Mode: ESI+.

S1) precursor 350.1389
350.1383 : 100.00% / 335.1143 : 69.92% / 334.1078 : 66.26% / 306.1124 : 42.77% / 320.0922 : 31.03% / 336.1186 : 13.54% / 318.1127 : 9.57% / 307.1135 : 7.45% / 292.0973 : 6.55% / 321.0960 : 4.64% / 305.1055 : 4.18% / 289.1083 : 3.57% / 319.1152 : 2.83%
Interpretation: Neutral losses: CH4O (methanol) to 318.1127. C21H20NO4, seen as [M]+. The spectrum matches 13-Methylberberine, COc1ccc2c(C)c3[n+](cc2c1OC)CCc1cc2c(cc1-3)OCO2 (MSI level 2). Compound class: Alkaloids and derivatives > Protoberberine alkaloids and derivatives. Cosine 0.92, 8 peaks. RT = 4.7 min

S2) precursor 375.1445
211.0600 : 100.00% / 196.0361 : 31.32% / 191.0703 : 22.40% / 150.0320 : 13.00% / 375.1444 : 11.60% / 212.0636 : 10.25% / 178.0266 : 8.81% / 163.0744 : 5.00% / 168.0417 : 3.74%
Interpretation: Fragments: 211.0600 C10H11O5+, 191.0703 C11H11O3+. Ion C20H23O7+, likely [M+H]+ of C20H22O7; structure open. RT = 5.1 min

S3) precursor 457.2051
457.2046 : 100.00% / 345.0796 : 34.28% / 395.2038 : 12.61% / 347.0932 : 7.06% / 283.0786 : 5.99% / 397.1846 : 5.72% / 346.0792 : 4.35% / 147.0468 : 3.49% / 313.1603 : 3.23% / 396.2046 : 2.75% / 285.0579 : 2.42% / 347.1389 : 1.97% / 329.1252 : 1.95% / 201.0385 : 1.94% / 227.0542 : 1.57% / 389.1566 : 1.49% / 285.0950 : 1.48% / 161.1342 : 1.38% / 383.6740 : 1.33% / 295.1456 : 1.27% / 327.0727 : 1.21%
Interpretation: Ion C20H34NaO10+, likely [M+Na]+ of C20H34O10; structure open. RT = 4.8 min.
Structure candidates for C20H34O10 [M+Na]+, most likely first: C=CC(CCCCC)OC1OC(COC(=O)CC(C)(O)CC(=O)O)C(O)C(O)C1O (in silico) 15% | none of these 85%

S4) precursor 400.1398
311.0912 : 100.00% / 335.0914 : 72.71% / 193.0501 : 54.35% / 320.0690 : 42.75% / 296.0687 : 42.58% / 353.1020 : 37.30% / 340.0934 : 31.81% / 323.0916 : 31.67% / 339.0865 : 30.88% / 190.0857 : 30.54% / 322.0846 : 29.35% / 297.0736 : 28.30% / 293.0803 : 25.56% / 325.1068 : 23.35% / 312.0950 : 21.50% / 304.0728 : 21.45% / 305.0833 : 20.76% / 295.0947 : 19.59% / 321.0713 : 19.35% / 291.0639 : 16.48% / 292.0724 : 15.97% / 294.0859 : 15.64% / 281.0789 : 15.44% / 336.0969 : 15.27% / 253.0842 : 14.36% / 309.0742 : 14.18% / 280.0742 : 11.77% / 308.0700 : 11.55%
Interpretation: Ion C21H22NO7+, likely [M+H]+ of C21H21NO7; structure open. RT = 4.9 min.
Structure candidates for C21H21NO7 [M+H]+, most likely first: COc1ccc2c(c1OC)C(=O)OC2C1c2cc3c(cc2CC[N+]1(C)[O-])OCO3 (in silico) 17% | none of these 83%

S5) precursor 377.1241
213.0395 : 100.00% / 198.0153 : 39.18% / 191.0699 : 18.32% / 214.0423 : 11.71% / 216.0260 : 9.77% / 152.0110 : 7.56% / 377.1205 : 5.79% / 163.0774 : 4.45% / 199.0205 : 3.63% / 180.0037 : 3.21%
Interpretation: Ion C19H21O8+, likely [M+H]+ of C19H20O8; structure open. Likely class: Flavonoids. RT = 5.4 min.
Structure candidates for C19H20O8 [M+H]+, most likely first: COc1ccc(C2CC(=O)c3c(O)c(OC)c(OC)c(O)c3O2)cc1OC (in silico) 12% | COc1ccc(C2CC(=O)c3c(O)c(O)c(OC)c(OC)c3O2)cc1OC (in silico) 4% | COc1ccc(C2CC(=O)c3c(O)c(OC)c(O)c(OC)c3O2)cc1OC (in silico) 3% | none of these 81%

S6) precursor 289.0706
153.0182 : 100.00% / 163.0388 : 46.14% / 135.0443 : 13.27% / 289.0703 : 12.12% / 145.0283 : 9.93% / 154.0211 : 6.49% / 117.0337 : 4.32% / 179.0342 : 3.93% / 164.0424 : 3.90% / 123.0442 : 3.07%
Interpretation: Fragments: 179.0342 C9H7O4+, 163.0388 C9H7O3+, 153.0182 C7H5O4+, 145.0283 C9H5O2+, 135.0443 C8H7O2+, 117.0337 C8H5O+. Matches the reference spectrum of Eriodictyol. Formula C15H12O6, ion [M+H]+, structure O=C1CC(c2ccc(O)c(O)c2)Oc2cc(O)cc(O)c21. The isomer O=C1c2cc(O)cc(O)c2OCC1c1ccc(O)c(O)c1 fits about as well. Compound class: Phenylpropanoids and polyketides > Flavonoids. RT = 4.5 min

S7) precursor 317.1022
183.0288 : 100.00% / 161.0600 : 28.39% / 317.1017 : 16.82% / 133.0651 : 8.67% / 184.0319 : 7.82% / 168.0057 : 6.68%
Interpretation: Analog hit: isosakuranetin | COc1ccc(C2CC(=O)c3c(O)cc(O)cc3O2)cc1 | [M+H]+ | delta +30.0106 | +CH2O. Likely C17H16O6, observed as [M+H]+. Treat the relationship as a lead only. RT = 5.5 min

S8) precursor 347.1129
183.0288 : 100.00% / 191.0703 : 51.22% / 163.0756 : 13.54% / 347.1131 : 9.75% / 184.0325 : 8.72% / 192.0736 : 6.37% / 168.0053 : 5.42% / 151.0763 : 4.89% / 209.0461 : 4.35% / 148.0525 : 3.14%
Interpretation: Ion C18H19O7+, likely [M+H]+ of C18H18O7; structure open. RT = 5.1 min

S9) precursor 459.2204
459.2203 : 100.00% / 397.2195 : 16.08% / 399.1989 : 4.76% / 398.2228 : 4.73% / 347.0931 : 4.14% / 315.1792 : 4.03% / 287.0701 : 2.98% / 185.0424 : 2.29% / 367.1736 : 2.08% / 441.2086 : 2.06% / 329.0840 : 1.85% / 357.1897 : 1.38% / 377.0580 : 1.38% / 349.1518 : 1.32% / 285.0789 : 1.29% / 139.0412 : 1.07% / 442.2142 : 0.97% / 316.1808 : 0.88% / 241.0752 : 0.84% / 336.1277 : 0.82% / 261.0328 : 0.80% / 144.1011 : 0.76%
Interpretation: Ion C20H36NaO10+, likely [M+Na]+ of C20H36O10; structure open. Likely class: Saccharolipids. RT = 5.0 min.
Structure candidates for C20H36O10 [M+Na]+, most likely first: CCCCCC(CC)OC1OC(COC(=O)CC(C)(O)CC(=O)O)C(O)C(O)C1O 37% | none of these 63%

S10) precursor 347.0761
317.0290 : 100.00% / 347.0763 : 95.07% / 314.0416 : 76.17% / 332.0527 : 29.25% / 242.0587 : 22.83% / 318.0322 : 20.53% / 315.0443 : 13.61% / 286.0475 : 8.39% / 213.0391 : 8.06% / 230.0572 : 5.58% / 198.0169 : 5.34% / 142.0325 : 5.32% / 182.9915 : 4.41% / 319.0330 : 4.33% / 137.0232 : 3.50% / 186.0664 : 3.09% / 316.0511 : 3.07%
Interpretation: COc1c(O)c(OC)c2oc(-c3ccc(O)c(O)c3)cc(=O)c2c1O or a close isomer (C17H14O8, [M+H]+). Likely class: Flavonoids. RT = 4.5 min

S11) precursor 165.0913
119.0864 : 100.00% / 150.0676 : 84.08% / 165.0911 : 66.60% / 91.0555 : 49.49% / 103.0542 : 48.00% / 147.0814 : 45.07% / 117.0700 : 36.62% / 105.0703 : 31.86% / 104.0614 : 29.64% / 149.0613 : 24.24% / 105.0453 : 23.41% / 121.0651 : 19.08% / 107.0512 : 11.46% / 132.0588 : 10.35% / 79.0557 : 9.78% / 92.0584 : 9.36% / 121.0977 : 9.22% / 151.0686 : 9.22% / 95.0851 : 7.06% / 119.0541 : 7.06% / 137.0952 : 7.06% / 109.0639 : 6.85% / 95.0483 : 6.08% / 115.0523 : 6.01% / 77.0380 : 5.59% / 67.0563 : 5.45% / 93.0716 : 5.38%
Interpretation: Main product ions: 119.0864 C9H11+, 103.0542 C8H7+. The ion is C10H13O2+. RT = 5.5 min.
Structure candidates for C10H12O2 [M+H]+, most likely first: 2,4,6-trimethylbenzoic acid, Cc1cc(C)c(C(=O)O)c(C)c1 7% | Duroquinone, CC1=C(C)C(=O)C(C)=C(C)C1=O 5% | hinokitiol, CC(C)c1cccc(=O)c(O)c1 4% | none of these 84%

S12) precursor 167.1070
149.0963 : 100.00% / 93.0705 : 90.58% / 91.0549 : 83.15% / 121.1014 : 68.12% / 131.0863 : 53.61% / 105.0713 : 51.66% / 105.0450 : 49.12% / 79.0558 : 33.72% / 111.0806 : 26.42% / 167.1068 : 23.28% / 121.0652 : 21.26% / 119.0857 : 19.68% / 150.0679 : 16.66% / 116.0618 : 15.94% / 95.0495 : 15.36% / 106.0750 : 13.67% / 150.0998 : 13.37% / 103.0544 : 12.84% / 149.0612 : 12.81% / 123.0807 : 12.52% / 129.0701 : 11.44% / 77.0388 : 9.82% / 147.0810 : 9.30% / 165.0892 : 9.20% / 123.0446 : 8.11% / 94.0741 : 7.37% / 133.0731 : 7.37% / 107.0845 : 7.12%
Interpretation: The ion is C10H15O2+. RT = 4.9 min.
Structure candidates for C10H14O2 [M+H]+, most likely first: Mintlactone, CC1=C2CCC(C)CC2OC1=O 6% | Rotundifolone, CC(C)=C1CCC2(C)OC2C1=O 5% | none of these 89%

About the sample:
Source given for the study: food metagenome
Acquired on: maXis
Material: Tea_herbal
Food category: food_source_plant
Setting: solid material, frozen
Extract: ethanol-water (19:1)
Method: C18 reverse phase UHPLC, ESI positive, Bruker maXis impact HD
Data set: GFOP - Food - Beverage - Data set 1
